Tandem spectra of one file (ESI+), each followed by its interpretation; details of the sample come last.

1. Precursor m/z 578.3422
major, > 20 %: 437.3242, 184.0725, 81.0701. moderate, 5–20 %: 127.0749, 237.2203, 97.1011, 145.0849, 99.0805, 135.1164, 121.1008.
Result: The ion is C28H53NO9P+. Likely class: Glycerophospholipids. Confidence 0.94. It comes off at 24.9 min.
Peak assignments: 81.0701 C6H9+; 97.1011 C7H13+; 99.0805 C6H11O+; 121.1008 C9H13+; 127.0749 C7H11O2+; 135.1164 C10H15+; 145.0849 C7H13O3+; 184.0725 C5H15NO4P+; 237.2203 C16H29O+; 437.3242 C26H45O5+

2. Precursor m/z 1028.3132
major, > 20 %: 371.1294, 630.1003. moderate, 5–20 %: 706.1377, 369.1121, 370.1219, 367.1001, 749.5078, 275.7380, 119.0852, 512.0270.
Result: No annotation. It comes off at 24.9 min.

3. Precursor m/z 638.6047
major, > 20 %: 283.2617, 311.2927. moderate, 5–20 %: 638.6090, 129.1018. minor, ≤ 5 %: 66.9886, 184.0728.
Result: The ion is C40H80NO4+. Confidence 0.95. It comes off at 24.9 min.
Peak assignments: 283.2617 C18H35O2+; 311.2927 C20H39O2+; 638.6090 precursor

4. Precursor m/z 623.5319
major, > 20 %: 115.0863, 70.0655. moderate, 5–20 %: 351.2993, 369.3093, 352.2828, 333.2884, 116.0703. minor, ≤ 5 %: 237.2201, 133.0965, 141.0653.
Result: Ion C37H71N2O5+, likely [M+H]+ of C37H70N2O5; structure open. Likely class: Carboxylic acids and derivatives. Confidence 0.97. It comes off at 24.9 min.
Peak assignments: 70.0655 C4H8N+; 115.0863 C5H11N2O+; 116.0703 C5H10NO2+; 237.2201 C16H29O+; 333.2884 C21H37N2O+; 351.2993 C21H39N2O2+; 352.2828 C21H38NO3+; 369.3093 C21H41N2O3+
Chance of each structure for C37H70N2O5 [M+H]+: 12% CCCCCCC=CCCCCCCCC(=O)OC(CCCCCCCCCCCCC)CC(=O)NC(CCCN)C(=O)O (in silico); 10% CCCCCCC=CCCCCCCCC(=O)OC(CCCCCCCC)CCCCCCC(=O)NC(CCCN)C(=O)O; 3% CCCCCCC=CCCCCCCCC(=O)OC(CCCCCCC)CCCCCCCC(=O)NC(CCCN)C(=O)O (in silico); 75% none of these

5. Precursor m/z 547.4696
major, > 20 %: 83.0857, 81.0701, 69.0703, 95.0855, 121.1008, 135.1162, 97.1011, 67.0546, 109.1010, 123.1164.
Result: The ion is C35H63O4+. Likely class: Glycerolipids. Confidence 0.99. It comes off at 24.9 min.
Peak assignments: 67.0546 C5H7+; 69.0703 C5H9+; 81.0701 C6H9+; 83.0857 C6H11+; 95.0855 C7H11+; 97.1011 C7H13+; 109.1010 C8H13+; 121.1008 C9H13+; 123.1164 C9H15+; 135.1162 C10H15+

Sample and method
Sample origin: Pseudovibrio ascidiaceicola
Acquired on: Q Exactive Plus
Preparation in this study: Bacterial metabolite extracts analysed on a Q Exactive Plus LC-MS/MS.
Study design: Metabolite extracts of marine bacterial isolates from the Wadden Sea were submitted as reference data for microbeMASST. Each run is a different bacterial isolate, with no treatment comparison.
Run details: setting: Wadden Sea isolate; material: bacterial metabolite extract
Dataset: microbeMASST submission MPI Bremen
Accession: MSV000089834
